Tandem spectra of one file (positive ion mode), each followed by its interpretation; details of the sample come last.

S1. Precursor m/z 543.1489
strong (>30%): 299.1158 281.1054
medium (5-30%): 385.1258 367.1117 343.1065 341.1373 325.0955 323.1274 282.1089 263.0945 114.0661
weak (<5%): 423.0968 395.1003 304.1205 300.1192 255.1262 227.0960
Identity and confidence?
Unassigned. Retention time: 269 s.

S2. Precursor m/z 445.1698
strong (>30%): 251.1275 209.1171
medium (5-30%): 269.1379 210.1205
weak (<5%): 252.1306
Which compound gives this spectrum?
Ion C20H29O11+, likely [M+H]+ of C20H28O11; structure open. Estimated probability 0.90. Retention time: 270 s.
Peak formulas, by exact mass: m/z 209.1171 C12H17O3+ | m/z 251.1275 C14H19O4+ (loss of C6H10O7) | m/z 269.1379 C14H21O5+ (loss of C6H8O6)
Ranked candidates for C20H28O11 [M+H]+: CCCCCc1oc(CCC(=O)OC2OC(C(=O)O)C(O)C(O)C2O)c(C(=O)O)c1C (in silico) 0.11 | other 0.89

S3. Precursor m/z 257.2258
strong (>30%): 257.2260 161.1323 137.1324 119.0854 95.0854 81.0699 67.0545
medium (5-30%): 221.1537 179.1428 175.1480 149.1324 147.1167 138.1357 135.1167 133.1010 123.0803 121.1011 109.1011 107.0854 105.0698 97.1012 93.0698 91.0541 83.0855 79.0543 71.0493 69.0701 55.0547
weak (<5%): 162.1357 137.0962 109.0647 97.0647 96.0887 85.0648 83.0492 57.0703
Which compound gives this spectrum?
Ion formula C19H29+; adduct and structure open. Estimated probability 0.96. Retention time: 270 s.
Peak formulas, by exact mass: m/z 55.0547 C4H7+ | m/z 57.0703 C4H9+ | m/z 67.0545 C5H7+ (loss of C14H22) | m/z 69.0701 C5H9+ (loss of C14H20) | m/z 79.0543 C6H7+ (loss of C13H22) | m/z 81.0699 C6H9+ (loss of C13H20) | m/z 83.0855 C6H11+ (loss of C13H18) | m/z 91.0541 C7H7+ (loss of C12H22) | m/z 93.0698 C7H9+ (loss of C12H20) | m/z 95.0854 C7H11+ (loss of C12H18) | m/z 97.1012 C7H13+ (loss of C12H16) | m/z 105.0698 C8H9+ (loss of C11H20) | m/z 107.0854 C8H11+ (loss of C11H18) | m/z 109.1011 C8H13+ (loss of C11H16) | m/z 119.0854 C9H11+ (loss of C10H18) | m/z 121.1011 C9H13+ (loss of C10H16) | m/z 133.1010 C10H13+ (loss of C9H16) | m/z 135.1167 C10H15+ (loss of C9H14) | m/z 137.1324 C10H17+ (loss of C9H12) | m/z 147.1167 C11H15+ (loss of C8H14) | m/z 149.1324 C11H17+ (loss of C8H12) | m/z 161.1323 C12H17+ (loss of C7H12) | m/z 175.1480 C13H19+ (loss of C6H10) | m/z 257.2260 C19H29+ (precursor)

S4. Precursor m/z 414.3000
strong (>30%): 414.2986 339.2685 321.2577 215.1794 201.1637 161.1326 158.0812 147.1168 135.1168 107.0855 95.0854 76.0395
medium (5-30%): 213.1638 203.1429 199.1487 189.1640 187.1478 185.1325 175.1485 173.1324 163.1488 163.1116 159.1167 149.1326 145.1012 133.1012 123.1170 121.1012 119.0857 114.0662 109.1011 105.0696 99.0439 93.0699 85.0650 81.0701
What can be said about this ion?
Ion formula C26H40NO3+; adduct and structure open. Likely class: Steroids and steroid derivatives. Estimated probability 1.00. Retention time: 271 s.
Peak formulas, by exact mass: m/z 76.0395 C2H6NO2+ | m/z 81.0701 C6H9+ | m/z 85.0650 C5H9O+ | m/z 93.0699 C7H9+ | m/z 95.0854 C7H11+ | m/z 99.0439 C5H7O2+ | m/z 105.0696 C8H9+ | m/z 107.0855 C8H11+ | m/z 109.1011 C8H13+ | m/z 119.0857 C9H11+ | m/z 121.1012 C9H13+ | m/z 123.1170 C9H15+ | m/z 133.1012 C10H13+ | m/z 135.1168 C10H15+ | m/z 145.1012 C11H13+ | m/z 147.1168 C11H15+ | m/z 149.1326 C11H17+ | m/z 158.0812 C7H12NO3+ | m/z 159.1167 C12H15+ | m/z 161.1326 C12H17+ | m/z 163.1116 C11H15O+ | m/z 163.1488 C12H19+ | m/z 173.1324 C13H17+ | m/z 175.1485 C13H19+ | m/z 185.1325 C14H17+ | m/z 187.1478 C14H19+ | m/z 189.1640 C14H21+ | m/z 199.1487 C15H19+ | m/z 201.1637 C15H21+ | m/z 203.1429 C14H19O+ | m/z 213.1638 C16H21+ | m/z 215.1794 C16H23+ (loss of C10H17NO3) | m/z 321.2577 C24H33+ (loss of C2H7NO3) | m/z 339.2685 C24H35O+ (loss of C2H5NO2) | m/z 414.2986 C26H40NO3+ (precursor)

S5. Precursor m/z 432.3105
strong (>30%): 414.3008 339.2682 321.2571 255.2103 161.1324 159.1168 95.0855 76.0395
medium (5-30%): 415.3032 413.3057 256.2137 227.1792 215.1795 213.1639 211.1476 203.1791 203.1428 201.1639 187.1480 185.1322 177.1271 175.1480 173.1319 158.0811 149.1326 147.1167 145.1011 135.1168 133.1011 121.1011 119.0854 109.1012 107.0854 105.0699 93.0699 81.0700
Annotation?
C26H43NO5, seen as [M+H-H2O]+. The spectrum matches Glycoursodeoxycholic acid, C12C(O)CC3CC(O)CCC3(C)C1CCC1(C)C(C(C)CCC(=O)NCC(=O)O)CCC21 (MSI level 2). Retention time: 272 s.
Peak formulas, by exact mass: m/z 76.0395 C2H6NO2+ | m/z 81.0700 C6H9+ | m/z 93.0699 C7H9+ | m/z 95.0855 C7H11+ | m/z 105.0699 C8H9+ | m/z 107.0854 C8H11+ | m/z 109.1012 C8H13+ | m/z 119.0854 C9H11+ | m/z 121.1011 C9H13+ | m/z 133.1011 C10H13+ | m/z 135.1168 C10H15+ | m/z 145.1011 C11H13+ | m/z 147.1167 C11H15+ | m/z 149.1326 C11H17+ | m/z 158.0811 C7H12NO3+ (*C(C)CCC(=O)NCC(=O)O) | m/z 159.1168 C12H15+ | m/z 161.1324 C12H17+ | m/z 173.1319 C13H17+ | m/z 175.1480 C13H19+ | m/z 177.1271 C12H17O+ | m/z 185.1322 C14H17+ | m/z 187.1480 C14H19+ | m/z 201.1639 C15H21+ | m/z 203.1428 C14H19O+ | m/z 203.1791 C15H23+ | m/z 211.1476 C16H19+ | m/z 213.1639 C16H21+ | m/z 215.1795 C16H23+ | m/z 227.1792 C17H23+ | m/z 321.2571 C24H33+ (loss of C2H9NO4) | m/z 339.2682 C24H35O+ (loss of C2H7NO3) | m/z 414.3008 C26H40NO3+ (loss of H2O)

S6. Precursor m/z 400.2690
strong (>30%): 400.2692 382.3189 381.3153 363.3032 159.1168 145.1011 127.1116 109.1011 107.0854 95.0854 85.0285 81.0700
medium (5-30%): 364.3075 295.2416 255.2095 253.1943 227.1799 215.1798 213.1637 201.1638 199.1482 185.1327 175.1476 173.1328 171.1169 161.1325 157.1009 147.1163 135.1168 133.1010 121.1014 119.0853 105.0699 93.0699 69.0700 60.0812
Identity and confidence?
Lipid: CAR 14:2;O2 (C21H37NO6, [M+H]+). Only the carbons, unsaturation and extra oxygens of the chain are known. Retention time: 272 s.
Peak formulas, by exact mass: m/z 60.0812 C3H10N+ | m/z 69.0700 C5H9+ | m/z 81.0700 C6H9+ | m/z 85.0285 C4H5O2+ | m/z 93.0699 C7H9+ | m/z 95.0854 C7H11+ | m/z 105.0699 C8H9+ | m/z 107.0854 C8H11+ | m/z 109.1011 C8H13+ | m/z 119.0853 C9H11+ | m/z 121.1014 C9H13+ | m/z 127.1116 C8H15O+ | m/z 133.1010 C10H13+ | m/z 135.1168 C10H15+ | m/z 145.1011 C11H13+ | m/z 147.1163 C11H15+ | m/z 157.1009 C12H13+ | m/z 159.1168 C12H15+ | m/z 161.1325 C12H17+ | m/z 171.1169 C13H15+ | m/z 173.1328 C13H17+ | m/z 175.1476 C13H19+ | m/z 185.1327 C14H17+ | m/z 199.1482 C15H19+ | m/z 201.1638 C15H21+ (loss of C6H17NO6) | m/z 213.1637 C16H21+ (loss of C5H17NO6) | m/z 215.1798 C16H23+ (loss of C5H15NO6) | m/z 253.1943 C19H25+ (loss of C2H13NO6) | m/z 255.2095 C19H27+ (loss of C2H11NO6) | m/z 400.2692 C21H38NO6+ (precursor)

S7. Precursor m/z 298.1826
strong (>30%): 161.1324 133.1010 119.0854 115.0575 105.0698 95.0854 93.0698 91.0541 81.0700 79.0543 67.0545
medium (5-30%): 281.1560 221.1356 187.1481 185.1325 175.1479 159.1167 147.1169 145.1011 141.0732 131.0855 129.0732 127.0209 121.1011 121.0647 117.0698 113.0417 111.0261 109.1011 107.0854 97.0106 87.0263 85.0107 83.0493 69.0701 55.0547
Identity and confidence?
Level 4: C16H28NO2S+. Retention time: 273 s.
Peak formulas, by exact mass: m/z 55.0547 C4H7+ | m/z 67.0545 C5H7+ | m/z 69.0701 C5H9+ | m/z 79.0543 C6H7+ | m/z 81.0700 C6H9+ | m/z 83.0493 C5H7O+ | m/z 85.0107 C4H5S+ | m/z 87.0263 C4H7S+ | m/z 91.0541 C7H7+ | m/z 93.0698 C7H9+ | m/z 95.0854 C7H11+ | m/z 97.0106 C5H5S+ | m/z 105.0698 C8H9+ (loss of C8H19NO2S) | m/z 107.0854 C8H11+ (loss of C8H17NO2S) | m/z 109.1011 C8H13+ (loss of C8H15NO2S) | m/z 111.0261 C6H7S+ (loss of C10H21NO2) | m/z 113.0417 C6H9S+ (loss of C10H19NO2) | m/z 115.0575 C6H11S+ (loss of C10H17NO2) | m/z 117.0698 C9H9+ (loss of C7H19NO2S) | m/z 119.0854 C9H11+ (loss of C7H17NO2S) | m/z 121.0647 C8H9O+ (loss of C8H19NOS) | m/z 121.1011 C9H13+ (loss of C7H15NO2S) | m/z 127.0209 C6H7OS+ (loss of C10H21NO) | m/z 129.0732 C7H13S+ (loss of C9H15NO2) | m/z 131.0855 C10H11+ (loss of C6H17NO2S) | m/z 133.1010 C10H13+ (loss of C6H15NO2S) | m/z 141.0732 C8H13S+ (loss of C8H15NO2) | m/z 145.1011 C11H13+ (loss of C5H15NO2S) | m/z 147.1169 C11H15+ (loss of C5H13NO2S) | m/z 159.1167 C12H15+ (loss of C4H13NO2S) | m/z 161.1324 C12H17+ (loss of C4H11NO2S) | m/z 175.1479 C13H19+ (loss of C3H9NO2S) | m/z 185.1325 C14H17+ (loss of C2H11NO2S) | m/z 187.1481 C14H19+ (loss of C2H9NO2S) | m/z 281.1560 C16H25O2S+ (loss of NH3)

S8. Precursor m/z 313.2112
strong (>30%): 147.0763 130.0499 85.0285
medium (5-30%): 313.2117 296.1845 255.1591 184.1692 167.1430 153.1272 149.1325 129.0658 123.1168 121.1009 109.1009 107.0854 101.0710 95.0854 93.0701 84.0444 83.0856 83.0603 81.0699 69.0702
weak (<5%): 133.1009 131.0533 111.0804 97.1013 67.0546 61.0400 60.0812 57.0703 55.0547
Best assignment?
Ion formula C16H29N2O4+; adduct and structure open. Likely class: Carboxylic acids and derivatives. Estimated probability 1.00. Retention time: 273 s.
Peak formulas, by exact mass: m/z 55.0547 C4H7+ | m/z 60.0812 C3H10N+ | m/z 69.0702 C5H9+ | m/z 81.0699 C6H9+ | m/z 83.0603 C4H7N2+ | m/z 83.0856 C6H11+ | m/z 84.0444 C4H6NO+ | m/z 85.0285 C4H5O2+ | m/z 93.0701 C7H9+ | m/z 95.0854 C7H11+ | m/z 101.0710 C4H9N2O+ | m/z 107.0854 C8H11+ | m/z 109.1009 C8H13+ | m/z 121.1009 C9H13+ (loss of C7H16N2O4) | m/z 123.1168 C9H15+ (loss of C7H14N2O4) | m/z 129.0658 C5H9N2O2+ (loss of C11H20O2) | m/z 130.0499 C5H8NO3+ (loss of C11H21NO) | m/z 147.0763 C5H11N2O3+ (loss of C11H18O) | m/z 149.1325 C11H17+ (loss of C5H12N2O4) | m/z 153.1272 C10H17O+ (loss of C6H12N2O3) | m/z 167.1430 C11H19O+ (loss of C5H10N2O3) | m/z 184.1692 C11H22NO+ (loss of C5H7NO3) | m/z 255.1591 C14H23O4+ (loss of C2H6N2) | m/z 296.1845 C16H26NO4+ (loss of NH3) | m/z 313.2117 C16H29N2O4+ (precursor)

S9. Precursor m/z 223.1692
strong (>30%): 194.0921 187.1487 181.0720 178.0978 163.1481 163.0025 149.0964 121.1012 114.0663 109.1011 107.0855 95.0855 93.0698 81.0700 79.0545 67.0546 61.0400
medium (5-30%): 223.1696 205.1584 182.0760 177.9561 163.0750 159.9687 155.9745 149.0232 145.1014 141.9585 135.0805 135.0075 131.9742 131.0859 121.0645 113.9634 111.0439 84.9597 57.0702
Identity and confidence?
Ion formula C14H23O2+; adduct and structure open. Estimated probability 0.99. Retention time: 275 s.
Peak formulas, by exact mass: m/z 57.0702 C4H9+ (loss of C10H14O2) | m/z 67.0546 C5H7+ (loss of C9H16O2) | m/z 79.0545 C6H7+ (loss of C8H16O2) | m/z 81.0700 C6H9+ (loss of C8H14O2) | m/z 93.0698 C7H9+ (loss of C7H14O2) | m/z 95.0855 C7H11+ (loss of C7H12O2) | m/z 107.0855 C8H11+ (loss of C6H12O2) | m/z 109.1011 C8H13+ (loss of C6H10O2) | m/z 111.0439 C6H7O2+ (loss of C8H16) | m/z 121.0645 C8H9O+ (loss of C6H14O) | m/z 121.1012 C9H13+ (loss of C5H10O2) | m/z 135.0805 C9H11O+ (loss of C5H12O) | m/z 145.1014 C11H13+ (loss of C3H10O2) | m/z 149.0964 C10H13O+ (loss of C4H10O) | m/z 163.1481 C12H19+ (loss of C2H4O2) | m/z 187.1487 C14H19+ (loss of 2 H2O) | m/z 205.1584 C14H21O+ (loss of H2O) | m/z 223.1696 C14H23O2+ (precursor)

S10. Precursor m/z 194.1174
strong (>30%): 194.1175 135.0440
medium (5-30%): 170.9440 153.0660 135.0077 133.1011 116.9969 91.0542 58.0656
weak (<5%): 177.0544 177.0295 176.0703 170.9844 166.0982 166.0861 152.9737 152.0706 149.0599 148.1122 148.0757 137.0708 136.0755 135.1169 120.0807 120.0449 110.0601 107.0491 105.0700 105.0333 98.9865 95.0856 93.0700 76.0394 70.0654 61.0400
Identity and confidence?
Ion formula C11H16NO2+; adduct and structure open. Estimated probability 0.96. Retention time: 275 s.
Peak formulas, by exact mass: m/z 58.0656 C3H8N+ (loss of C8H8O2) | m/z 70.0654 C4H8N+ (loss of C7H8O2) | m/z 91.0542 C7H7+ (loss of C4H9NO2) | m/z 105.0333 C7H5O+ (loss of C4H11NO) | m/z 107.0491 C7H7O+ (loss of C4H9NO) | m/z 133.1011 C10H13+ (loss of CH3NO2) | m/z 135.0440 C8H7O2+ (loss of C3H9N) | m/z 148.0757 C9H10NO+ (loss of C2H6O) | m/z 149.0599 C9H9O2+ (loss of C2H7N) | m/z 152.0706 C8H10NO2+ (loss of C3H6) | m/z 166.0861 C9H12NO2+ (loss of C2H4) | m/z 194.1175 C11H16NO2+ (precursor)

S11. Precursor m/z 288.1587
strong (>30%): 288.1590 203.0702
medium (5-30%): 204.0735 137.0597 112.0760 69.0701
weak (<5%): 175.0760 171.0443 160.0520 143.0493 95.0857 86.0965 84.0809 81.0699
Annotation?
Ion formula C17H22NO3+; adduct and structure open. Likely class: Phenols. Estimated probability 1.00. Retention time: 276 s.
Peak formulas, by exact mass: m/z 69.0701 C5H9+ | m/z 112.0760 C6H10NO+ (loss of C11H12O2) | m/z 137.0597 C8H9O2+ (loss of C9H13NO) | m/z 175.0760 C11H11O2+ (loss of C6H11NO) | m/z 203.0702 C12H11O3+ (loss of C5H11N) | m/z 288.1590 C17H22NO3+ (precursor)

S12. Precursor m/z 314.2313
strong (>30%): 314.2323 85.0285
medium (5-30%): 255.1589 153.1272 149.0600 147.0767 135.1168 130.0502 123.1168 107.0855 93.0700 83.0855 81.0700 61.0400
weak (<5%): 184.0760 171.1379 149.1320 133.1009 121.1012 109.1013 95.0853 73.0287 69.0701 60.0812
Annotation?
[M+H]+ of CAR 10:1, C17H31NO4 (rule-based lipid annotation). The chain is known only by its carbons and double bonds. Retention time: 276 s.
Peak formulas, by exact mass: m/z 60.0812 C3H10N+ | m/z 69.0701 C5H9+ | m/z 81.0700 C6H9+ | m/z 83.0855 C6H11+ | m/z 85.0285 C4H5O2+ | m/z 93.0700 C7H9+ | m/z 95.0853 C7H11+ | m/z 107.0855 C8H11+ | m/z 123.1168 C9H15+ (loss of C8H17NO4) | m/z 130.0502 C5H8NO3+ (loss of C12H24O) | m/z 135.1168 C10H15+ (loss of C7H17NO4) | m/z 149.0600 C9H9O2+ (loss of C8H23NO2) | m/z 153.1272 C10H17O+ (loss of C7H15NO3) | m/z 171.1379 C10H19O2+ (loss of C7H13NO2) | m/z 255.1589 C14H23O4+ (loss of C3H9N) | m/z 314.2323 C17H32NO4+ (precursor)

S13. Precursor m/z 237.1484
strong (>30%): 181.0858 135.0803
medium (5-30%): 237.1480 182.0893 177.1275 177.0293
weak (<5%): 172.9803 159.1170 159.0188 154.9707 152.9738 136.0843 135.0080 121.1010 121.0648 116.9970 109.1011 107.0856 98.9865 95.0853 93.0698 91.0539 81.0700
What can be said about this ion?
Ion formula C14H21O3+; adduct and structure open. Estimated probability 1.00. Retention time: 279 s.
Peak formulas, by exact mass: m/z 135.0803 C9H11O+ (loss of C5H10O2) | m/z 177.1275 C12H17O+ (loss of C2H4O2) | m/z 181.0858 C10H13O3+ (loss of C4H8) | m/z 237.1480 C14H21O3+ (precursor)

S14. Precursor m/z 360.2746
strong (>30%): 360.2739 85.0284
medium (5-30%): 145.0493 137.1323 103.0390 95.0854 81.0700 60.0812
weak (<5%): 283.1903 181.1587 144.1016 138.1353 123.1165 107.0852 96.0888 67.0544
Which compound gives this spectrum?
Lipid: CAR 12:0;O (C19H37NO5, [M+H]+). Retention time: 280 s.
Peak formulas, by exact mass: m/z 60.0812 C3H10N+ | m/z 81.0700 C6H9+ | m/z 85.0284 C4H5O2+ | m/z 95.0854 C7H11+ | m/z 103.0390 C4H7O3+ | m/z 137.1323 C10H17+ | m/z 145.0493 C6H9O4+ | m/z 283.1903 C16H27O4+ (loss of C3H11NO) | m/z 360.2739 C19H38NO5+ (precursor)

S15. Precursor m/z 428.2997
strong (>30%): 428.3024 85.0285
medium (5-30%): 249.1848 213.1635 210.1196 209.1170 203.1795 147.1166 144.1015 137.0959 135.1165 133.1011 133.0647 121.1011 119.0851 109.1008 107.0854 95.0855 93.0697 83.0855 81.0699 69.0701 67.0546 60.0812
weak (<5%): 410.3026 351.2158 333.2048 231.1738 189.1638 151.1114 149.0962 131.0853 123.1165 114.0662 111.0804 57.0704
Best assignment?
Fragments are those of a acylcarnitine. Mass fits CAR 16:2;O2, C23H41NO6, as [M+H]+. Retention time: 281 s.
Peak formulas, by exact mass: m/z 57.0704 C4H9+ | m/z 60.0812 C3H10N+ | m/z 67.0546 C5H7+ | m/z 69.0701 C5H9+ | m/z 81.0699 C6H9+ | m/z 83.0855 C6H11+ | m/z 85.0285 C4H5O2+ | m/z 93.0697 C7H9+ | m/z 95.0855 C7H11+ | m/z 107.0854 C8H11+ | m/z 109.1008 C8H13+ | m/z 119.0851 C9H11+ | m/z 121.1011 C9H13+ | m/z 131.0853 C10H11+ | m/z 133.0647 C9H9O+ | m/z 133.1011 C10H13+ | m/z 135.1165 C10H15+ | m/z 137.0959 C9H13O+ | m/z 144.1015 C7H14NO2+ | m/z 147.1166 C11H15+ | m/z 151.1114 C10H15O+ | m/z 203.1795 C15H23+ | m/z 209.1170 C12H17O3+ | m/z 213.1635 C16H21+ | m/z 231.1738 C16H23O+ (loss of C7H19NO5) | m/z 249.1848 C16H25O2+ (loss of C7H17NO4) | m/z 428.3024 C23H42NO6+ (precursor)

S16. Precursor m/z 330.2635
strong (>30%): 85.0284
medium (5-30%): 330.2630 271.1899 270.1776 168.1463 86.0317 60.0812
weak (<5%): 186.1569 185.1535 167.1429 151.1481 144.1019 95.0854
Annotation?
CAR 11:0, C18H35NO4, [M+H]+; acylcarnitine by its class-specific fragments. Retention time: 282 s.
Peak formulas, by exact mass: m/z 60.0812 C3H10N+ | m/z 85.0284 C4H5O2+ | m/z 271.1899 C15H27O4+ (loss of C3H9N) | m/z 330.2630 C18H36NO4+ (precursor)

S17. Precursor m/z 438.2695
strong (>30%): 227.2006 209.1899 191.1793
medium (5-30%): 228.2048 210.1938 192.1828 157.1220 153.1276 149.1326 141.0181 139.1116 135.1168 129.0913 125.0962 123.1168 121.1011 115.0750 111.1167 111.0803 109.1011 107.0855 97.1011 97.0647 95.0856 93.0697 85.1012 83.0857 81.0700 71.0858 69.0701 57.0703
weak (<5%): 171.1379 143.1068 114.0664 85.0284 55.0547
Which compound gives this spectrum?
Ion C20H40NO9+, likely [M+NH4]+ of C20H36O9; structure open. Likely class: Fatty Acyls. Estimated probability 0.99. Retention time: 284 s.
Peak formulas, by exact mass: m/z 57.0703 C4H9+ | m/z 69.0701 C5H9+ | m/z 71.0858 C5H11+ | m/z 81.0700 C6H9+ | m/z 83.0857 C6H11+ | m/z 85.1012 C6H13+ | m/z 93.0697 C7H9+ | m/z 95.0856 C7H11+ | m/z 97.0647 C6H9O+ | m/z 97.1011 C7H13+ | m/z 107.0855 C8H11+ | m/z 109.1011 C8H13+ | m/z 111.0803 C7H11O+ | m/z 111.1167 C8H15+ | m/z 115.0750 C6H11O2+ | m/z 121.1011 C9H13+ | m/z 123.1168 C9H15+ | m/z 125.0962 C8H13O+ | m/z 129.0913 C7H13O2+ | m/z 135.1168 C10H15+ | m/z 139.1116 C9H15O+ | m/z 141.0181 C6H5O4+ | m/z 143.1068 C8H15O2+ | m/z 149.1326 C11H17+ | m/z 153.1276 C10H17O+ | m/z 157.1220 C9H17O2+ | m/z 171.1379 C10H19O2+ | m/z 191.1793 C14H23+ | m/z 209.1899 C14H25O+ | m/z 227.2006 C14H27O2+

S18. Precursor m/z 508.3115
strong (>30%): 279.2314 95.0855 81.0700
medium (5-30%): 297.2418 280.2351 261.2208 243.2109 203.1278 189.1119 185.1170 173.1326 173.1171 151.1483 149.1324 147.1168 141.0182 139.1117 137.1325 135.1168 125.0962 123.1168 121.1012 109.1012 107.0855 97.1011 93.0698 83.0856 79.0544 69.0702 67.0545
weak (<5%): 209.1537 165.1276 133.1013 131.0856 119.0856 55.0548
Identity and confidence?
Ion C24H46NO10+, likely [M+NH4]+ of C24H42O10; structure open. Likely class: Fatty Acyls. Estimated probability 0.97. Retention time: 287 s.
Peak formulas, by exact mass: m/z 67.0545 C5H7+ | m/z 69.0702 C5H9+ | m/z 79.0544 C6H7+ | m/z 81.0700 C6H9+ | m/z 83.0856 C6H11+ | m/z 93.0698 C7H9+ | m/z 95.0855 C7H11+ | m/z 97.1011 C7H13+ | m/z 107.0855 C8H11+ | m/z 109.1012 C8H13+ | m/z 121.1012 C9H13+ | m/z 123.1168 C9H15+ | m/z 125.0962 C8H13O+ | m/z 131.0856 C10H11+ | m/z 133.1013 C10H13+ | m/z 135.1168 C10H15+ | m/z 137.1325 C10H17+ | m/z 139.1117 C9H15O+ | m/z 141.0182 C6H5O4+ | m/z 147.1168 C11H15+ | m/z 149.1324 C11H17+ | m/z 151.1483 C11H19+ | m/z 165.1276 C11H17O+ | m/z 173.1171 C9H17O3+ | m/z 173.1326 C13H17+ | m/z 185.1170 C10H17O3+ | m/z 189.1119 C9H17O4+ | m/z 203.1278 C10H19O4+ | m/z 209.1537 C13H21O2+ | m/z 243.2109 C18H27+ | m/z 261.2208 C18H29O+ | m/z 279.2314 C18H31O2+ | m/z 297.2418 C18H33O3+
Ranked candidates for C24H42O10 [M+NH4]+: 12-Hydroxy-13-O-glucuronoside-octadec-9Z-enoate, CCCCCC(O)C(CC=CCCCCCCCC(=O)O)OC1OC(C(=O)O)C(O)C(O)C1O 0.11 | 12-O-Glucuronoside-13-hydroxyoctadec-9Z-enoate, CCCCCC(OC1OC(C(=O)O)C(O)C(O)C1O)C(O)CC=CCCCCCCCC(=O)O 0.11 | 9-Hydroxy-10-O-glucuronoside-12Z-octadecenoate, CCCCCC=CCC(OC1OC(C(=O)O)C(O)C(O)C1O)C(O)CCCCCCCC(=O)O 0.06 | 10-Hydroxy-octadec-12Z-enoate-9-glucuronide, CCCCCC=CCC(O)C(CCCCCCCC(=O)O)OC1OC(C(=O)O)C(O)C(O)C1O 0.04 | other 0.68

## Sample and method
Organism or sample type: Homo sapiens
Acquired on: Q Exactive
Study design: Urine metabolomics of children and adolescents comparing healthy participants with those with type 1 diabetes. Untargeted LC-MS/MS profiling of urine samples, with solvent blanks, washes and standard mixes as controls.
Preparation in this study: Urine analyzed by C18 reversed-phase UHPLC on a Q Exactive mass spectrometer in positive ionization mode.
Material: urine
Clinical group: healthy
Method: C18 RP-UHPLC positive mode, Q Exactive
Data set: SEED Grants - - Urine
